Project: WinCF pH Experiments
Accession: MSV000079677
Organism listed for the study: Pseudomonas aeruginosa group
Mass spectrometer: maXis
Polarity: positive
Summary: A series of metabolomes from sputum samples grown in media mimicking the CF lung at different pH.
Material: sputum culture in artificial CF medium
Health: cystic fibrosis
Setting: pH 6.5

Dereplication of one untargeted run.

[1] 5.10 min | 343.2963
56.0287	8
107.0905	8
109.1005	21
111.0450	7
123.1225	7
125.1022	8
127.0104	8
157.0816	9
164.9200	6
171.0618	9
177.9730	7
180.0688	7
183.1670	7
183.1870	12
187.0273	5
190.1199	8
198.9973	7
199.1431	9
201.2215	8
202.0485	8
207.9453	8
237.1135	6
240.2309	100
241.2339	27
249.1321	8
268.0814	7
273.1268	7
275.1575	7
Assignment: The ion is C19H39N2O3+. Likely class: Carboxylic acids and derivatives.
Assigned peaks: m/z 109.1005 C8H13+; m/z 111.0450 C6H7O2+; m/z 199.1431 C10H19N2O2+; m/z 201.2215 C13H29O+; m/z 240.2309 C15H30NO+

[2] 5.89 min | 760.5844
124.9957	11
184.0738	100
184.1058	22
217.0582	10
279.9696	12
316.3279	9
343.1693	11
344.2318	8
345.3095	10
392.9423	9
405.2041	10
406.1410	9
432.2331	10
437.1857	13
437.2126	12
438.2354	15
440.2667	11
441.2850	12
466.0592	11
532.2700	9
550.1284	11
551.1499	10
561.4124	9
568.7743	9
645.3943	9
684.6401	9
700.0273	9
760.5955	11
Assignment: Fragments are those of a phosphatidylcholine. Mass fits PC 34:1, C42H82NO8P, as [M+H]+. Only the total of carbons and double bonds is known.
Assigned peaks: m/z 184.0738 C5H15NO4P+

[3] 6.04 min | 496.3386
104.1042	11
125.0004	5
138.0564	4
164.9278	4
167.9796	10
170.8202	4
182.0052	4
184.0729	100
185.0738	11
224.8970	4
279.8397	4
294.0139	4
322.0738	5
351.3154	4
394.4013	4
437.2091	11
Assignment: The ion is C24H51NO7P+. Likely class: Glycerophospholipids.
Assigned peaks: m/z 125.0004 C2H6O4P+; m/z 184.0729 C5H15NO4P+

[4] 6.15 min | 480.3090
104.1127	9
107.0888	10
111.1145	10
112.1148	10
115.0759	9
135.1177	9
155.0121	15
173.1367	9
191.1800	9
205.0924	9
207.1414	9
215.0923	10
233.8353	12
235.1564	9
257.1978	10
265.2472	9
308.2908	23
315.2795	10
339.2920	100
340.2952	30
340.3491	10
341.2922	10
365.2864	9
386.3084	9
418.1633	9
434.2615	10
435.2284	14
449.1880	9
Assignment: [M+H]+ of LPE 18:1, C23H46NO7P (rule-based lipid annotation). Double-bond position and branching are not determined.
Assigned peaks: m/z 115.0759 C6H11O2+; m/z 135.1177 C10H15+; m/z 191.1800 C14H23+

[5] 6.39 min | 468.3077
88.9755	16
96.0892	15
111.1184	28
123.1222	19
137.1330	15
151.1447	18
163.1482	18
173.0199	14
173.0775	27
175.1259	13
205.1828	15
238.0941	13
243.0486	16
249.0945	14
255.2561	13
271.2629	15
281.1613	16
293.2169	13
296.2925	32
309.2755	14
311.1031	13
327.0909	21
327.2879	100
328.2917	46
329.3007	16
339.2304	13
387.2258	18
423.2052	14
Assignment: Lipid: LPE 17:0 (C22H46NO7P, [M+H]+).
Assigned peaks: m/z 137.1330 C10H17+; m/z 163.1482 C12H19+; m/z 173.0199 C3H10O6P+; m/z 205.1828 C14H23N+•; m/z 271.2629 C17H35O2+; m/z 296.2925 C19H38NO+; m/z 327.2879 C20H39O3+; m/z 339.2304 C16H36O5P+

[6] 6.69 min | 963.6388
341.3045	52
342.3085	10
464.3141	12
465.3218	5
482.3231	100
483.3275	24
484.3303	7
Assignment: The ion is C46H97N2O14P2+. Likely class: Glycerophospholipids.
Assigned peaks: m/z 341.3045 C21H41O3+

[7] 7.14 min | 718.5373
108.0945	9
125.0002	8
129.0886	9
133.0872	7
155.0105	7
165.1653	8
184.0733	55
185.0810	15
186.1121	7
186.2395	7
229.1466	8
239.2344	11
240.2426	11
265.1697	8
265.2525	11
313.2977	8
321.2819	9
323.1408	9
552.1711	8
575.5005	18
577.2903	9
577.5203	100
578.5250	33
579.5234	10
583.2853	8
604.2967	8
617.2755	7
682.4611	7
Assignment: The ion is C39H77NO8P+. Likely class: Glycerophospholipids.
Assigned peaks: m/z 125.0002 C2H6O4P+; m/z 155.0105 C3H8O5P+; m/z 184.0733 C5H15NO4P+; m/z 185.0810 C9H13O4+; m/z 186.1121 C9H16NO3+; m/z 265.2525 C18H33O+; m/z 575.5005 C37H67O4+; m/z 577.5203 C37H69O4+

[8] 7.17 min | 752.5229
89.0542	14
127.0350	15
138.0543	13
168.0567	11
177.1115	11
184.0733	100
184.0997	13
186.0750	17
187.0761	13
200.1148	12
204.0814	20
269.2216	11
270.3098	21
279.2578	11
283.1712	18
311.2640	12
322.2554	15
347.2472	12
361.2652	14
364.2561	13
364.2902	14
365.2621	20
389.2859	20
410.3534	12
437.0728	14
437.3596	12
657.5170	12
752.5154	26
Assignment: Lipid: PC 34:5 (C42H74NO8P, [M+H]+).
Assigned peaks: m/z 138.0543 C7H8NO2+; m/z 184.0733 C5H15NO4P+; m/z 187.0761 C12H11O2+; m/z 204.0814 C15H10N+; m/z 389.2859 C28H37O+; m/z 437.3596 C27H49O4+; m/z 752.5154 C42H75NO8P+ precursor

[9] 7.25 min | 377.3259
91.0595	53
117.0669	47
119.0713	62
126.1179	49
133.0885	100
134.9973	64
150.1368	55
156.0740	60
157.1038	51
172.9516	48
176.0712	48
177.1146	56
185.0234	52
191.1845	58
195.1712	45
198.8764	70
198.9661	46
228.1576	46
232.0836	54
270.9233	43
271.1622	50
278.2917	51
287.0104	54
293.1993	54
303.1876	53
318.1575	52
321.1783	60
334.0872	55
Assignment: Unknown.

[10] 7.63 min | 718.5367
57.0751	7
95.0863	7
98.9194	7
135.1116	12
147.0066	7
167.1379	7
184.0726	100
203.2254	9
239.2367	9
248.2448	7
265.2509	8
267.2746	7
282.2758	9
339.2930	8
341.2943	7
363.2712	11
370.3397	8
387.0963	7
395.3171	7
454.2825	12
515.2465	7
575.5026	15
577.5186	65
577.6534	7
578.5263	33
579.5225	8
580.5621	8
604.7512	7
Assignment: The ion is C39H77NO8P+. Likely class: Glycerophospholipids.
Assigned peaks: m/z 95.0863 C7H11+; m/z 184.0726 C5H15NO4P+; m/z 239.2367 C16H31O+; m/z 265.2509 C18H33O+; m/z 395.3171 C24H43O4+; m/z 575.5026 C37H67O4+; m/z 577.5186 C37H69O4+; m/z 578.5263 C33H73NO4P+; m/z 580.5621 C37H74NO3+

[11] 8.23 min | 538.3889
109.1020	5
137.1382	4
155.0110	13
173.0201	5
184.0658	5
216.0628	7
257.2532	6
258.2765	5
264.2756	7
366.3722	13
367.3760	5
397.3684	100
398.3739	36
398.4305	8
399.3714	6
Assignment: Fragments are those of a lysophosphatidylethanolamine. Mass fits LPE 22:0, C27H56NO7P, as [M+H]+.
Assigned peaks: m/z 109.1020 C8H13+; m/z 155.0110 C3H8O5P+; m/z 173.0201 C3H10O6P+; m/z 216.0628 C5H15NO6P+; m/z 366.3722 C24H48NO+; m/z 397.3684 C25H49O3+

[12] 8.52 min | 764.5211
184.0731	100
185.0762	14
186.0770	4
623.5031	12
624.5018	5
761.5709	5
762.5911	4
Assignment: The ion is C43H75NO8P+. Likely class: Glycerophospholipids.
Assigned peaks: m/z 184.0731 C5H15NO4P+; m/z 623.5031 C41H67O4+

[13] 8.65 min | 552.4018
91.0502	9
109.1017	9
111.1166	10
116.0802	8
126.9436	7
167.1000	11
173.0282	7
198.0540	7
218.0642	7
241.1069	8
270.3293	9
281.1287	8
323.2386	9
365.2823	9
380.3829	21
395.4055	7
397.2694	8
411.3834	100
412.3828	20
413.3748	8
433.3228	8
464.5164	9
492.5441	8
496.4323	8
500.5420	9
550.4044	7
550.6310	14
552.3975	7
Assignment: Fragments are those of a lysophosphatidylethanolamine. Mass fits LPE 23:0, C28H58NO7P, as [M+H]+.
Assigned peaks: m/z 109.1017 C8H13+; m/z 111.1166 C8H15+; m/z 281.1287 C15H22O3P+; m/z 365.2823 C19H42O4P+; m/z 397.2694 C19H42O6P+; m/z 411.3834 C26H51O3+; m/z 552.3975 C28H59NO7P+ precursor

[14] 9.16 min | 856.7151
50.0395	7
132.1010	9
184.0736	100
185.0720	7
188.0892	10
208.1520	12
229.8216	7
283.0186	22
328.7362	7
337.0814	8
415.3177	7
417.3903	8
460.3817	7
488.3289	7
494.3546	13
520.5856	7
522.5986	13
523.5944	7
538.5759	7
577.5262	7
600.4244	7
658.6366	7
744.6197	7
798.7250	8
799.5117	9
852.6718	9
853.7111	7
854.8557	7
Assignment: ether phosphatidylcholine; PC O-42:2; C50H98NO7P; [M+H]+. Sum composition; the individual chains are not resolved.
Assigned peaks: m/z 132.1010 C6H14NO2+; m/z 184.0736 C5H15NO4P+; m/z 415.3177 C27H43O3+; m/z 522.5986 C36H76N+

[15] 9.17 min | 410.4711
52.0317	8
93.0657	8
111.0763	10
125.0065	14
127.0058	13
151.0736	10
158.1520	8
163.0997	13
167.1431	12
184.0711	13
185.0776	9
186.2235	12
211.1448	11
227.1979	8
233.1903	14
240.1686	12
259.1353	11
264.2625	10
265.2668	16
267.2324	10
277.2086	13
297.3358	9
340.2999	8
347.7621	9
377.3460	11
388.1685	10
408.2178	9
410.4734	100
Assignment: Not annotated.

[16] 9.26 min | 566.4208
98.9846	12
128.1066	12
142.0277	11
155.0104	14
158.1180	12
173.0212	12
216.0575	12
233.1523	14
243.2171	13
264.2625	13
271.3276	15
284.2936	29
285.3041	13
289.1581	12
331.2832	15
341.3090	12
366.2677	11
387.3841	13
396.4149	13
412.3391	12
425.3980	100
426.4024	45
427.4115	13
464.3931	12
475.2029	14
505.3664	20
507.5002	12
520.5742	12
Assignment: [M+H]+ of LPE 24:0, C29H60NO7P (rule-based lipid annotation). Branching and the place of the chain on the backbone are not determined.
Assigned peaks: m/z 98.9846 H4O4P+; m/z 128.1066 C7H14NO+; m/z 155.0104 C3H8O5P+; m/z 158.1180 C8H16NO2+; m/z 173.0212 C3H10O6P+; m/z 233.1523 C15H21O2+; m/z 284.2936 C18H38NO+; m/z 331.2832 C19H39O4+; m/z 387.3841 C24H51O3+; m/z 412.3391 C24H46NO4+; m/z 425.3980 C27H53O3+; m/z 427.4115 C27H55O3+; m/z 505.3664 C27H54O6P+ (loss of C2H7NO)

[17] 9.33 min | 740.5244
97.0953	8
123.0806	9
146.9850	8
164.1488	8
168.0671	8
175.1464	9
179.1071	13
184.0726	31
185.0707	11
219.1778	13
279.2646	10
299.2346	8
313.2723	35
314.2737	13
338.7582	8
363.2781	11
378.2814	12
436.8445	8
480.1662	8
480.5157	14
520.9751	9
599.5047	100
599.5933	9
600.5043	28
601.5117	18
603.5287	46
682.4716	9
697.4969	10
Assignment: The ion is C41H75NO8P+. Likely class: Glycerophospholipids.
Assigned peaks: m/z 123.0806 C8H11O+; m/z 146.9850 C4H4O4P+; m/z 179.1071 C11H15O2+; m/z 184.0726 C5H15NO4P+; m/z 299.2346 C21H31O+; m/z 313.2723 C19H37O3+; m/z 363.2781 C22H37NO3+•; m/z 480.5157 C32H66NO+; m/z 599.5047 C39H67O4+

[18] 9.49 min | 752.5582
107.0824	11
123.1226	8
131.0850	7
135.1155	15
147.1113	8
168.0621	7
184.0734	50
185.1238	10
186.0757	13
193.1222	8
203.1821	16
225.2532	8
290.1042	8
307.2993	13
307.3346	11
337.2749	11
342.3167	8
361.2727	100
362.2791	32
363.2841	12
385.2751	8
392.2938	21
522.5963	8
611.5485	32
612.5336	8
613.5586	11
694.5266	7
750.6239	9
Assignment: The ion is C43H79NO7P+. Likely class: Glycerophospholipids.
Assigned peaks: m/z 131.0850 C10H11+; m/z 184.0734 C5H15NO4P+; m/z 193.1222 C12H17O2+; m/z 307.2993 C21H39O+; m/z 307.3346 C22H43+; m/z 337.2749 C21H37O3+; m/z 342.3167 C24H40N+; m/z 361.2727 C23H37O3+; m/z 362.2791 C19H41NO3P+; m/z 385.2751 C25H37O3+; m/z 612.5336 C40H70NO3+; m/z 613.5586 C41H73O3+

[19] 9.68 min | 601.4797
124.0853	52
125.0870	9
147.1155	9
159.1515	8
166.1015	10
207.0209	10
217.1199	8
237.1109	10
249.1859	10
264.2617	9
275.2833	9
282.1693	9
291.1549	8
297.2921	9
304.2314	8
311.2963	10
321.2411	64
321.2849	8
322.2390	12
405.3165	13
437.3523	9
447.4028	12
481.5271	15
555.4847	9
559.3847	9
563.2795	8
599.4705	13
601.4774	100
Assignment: Unknown.

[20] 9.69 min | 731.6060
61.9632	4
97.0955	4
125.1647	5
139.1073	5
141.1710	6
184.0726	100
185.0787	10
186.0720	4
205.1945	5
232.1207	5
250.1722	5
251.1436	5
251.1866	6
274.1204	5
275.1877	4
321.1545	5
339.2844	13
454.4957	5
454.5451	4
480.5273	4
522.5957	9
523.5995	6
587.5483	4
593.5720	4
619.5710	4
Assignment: [M+H]+ of SM 36:1;O2, C41H83N2O6P (rule-based lipid annotation).
Assigned peaks: m/z 184.0726 C5H15NO4P+; m/z 205.1945 C15H25+; m/z 251.1436 C18H19O+; m/z 274.1204 C12H21NO4P+; m/z 454.4957 C30H64NO+; m/z 522.5957 C36H76N+

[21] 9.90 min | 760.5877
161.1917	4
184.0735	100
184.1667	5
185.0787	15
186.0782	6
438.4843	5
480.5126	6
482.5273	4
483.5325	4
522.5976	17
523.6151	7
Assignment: Lipid: PC 34:1 (C42H82NO8P, [M+H]+).
Assigned peaks: m/z 184.0735 C5H15NO4P+; m/z 480.5126 C32H66NO+; m/z 482.5273 C32H68NO+; m/z 522.5976 C36H76N+

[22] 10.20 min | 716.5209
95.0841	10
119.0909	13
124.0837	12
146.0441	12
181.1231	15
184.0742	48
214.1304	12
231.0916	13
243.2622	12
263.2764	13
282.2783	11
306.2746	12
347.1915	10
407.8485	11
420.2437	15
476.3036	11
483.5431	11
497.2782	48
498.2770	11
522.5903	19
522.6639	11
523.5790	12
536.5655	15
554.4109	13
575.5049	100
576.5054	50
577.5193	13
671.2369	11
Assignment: The ion is C39H75NO8P+. Likely class: Glycerophospholipids.
Assigned peaks: m/z 146.0441 C5H8NO4+; m/z 181.1231 C11H17O2+; m/z 184.0742 C5H15NO4P+; m/z 282.2783 C18H36NO+; m/z 523.5790 C36H75O+; m/z 554.4109 C32H59O5P+•; m/z 575.5049 C37H67O4+; m/z 577.5193 C37H69O4+

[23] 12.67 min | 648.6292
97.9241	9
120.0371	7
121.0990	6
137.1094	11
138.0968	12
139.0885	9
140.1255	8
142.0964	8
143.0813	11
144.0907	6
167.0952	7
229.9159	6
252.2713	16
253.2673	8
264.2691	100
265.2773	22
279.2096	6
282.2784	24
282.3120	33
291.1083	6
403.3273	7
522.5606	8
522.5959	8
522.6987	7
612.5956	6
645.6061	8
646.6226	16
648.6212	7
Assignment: Head-group and chain ions give ceramide: Cer 18:1;O2/24:1, C42H81NO3, [M+H]+.
Assigned peaks: m/z 264.2691 C18H34N+; m/z 282.2784 C18H36NO+; m/z 522.5606 C35H72NO+; m/z 522.5959 C36H76N+; m/z 648.6212 C42H82NO3+ precursor
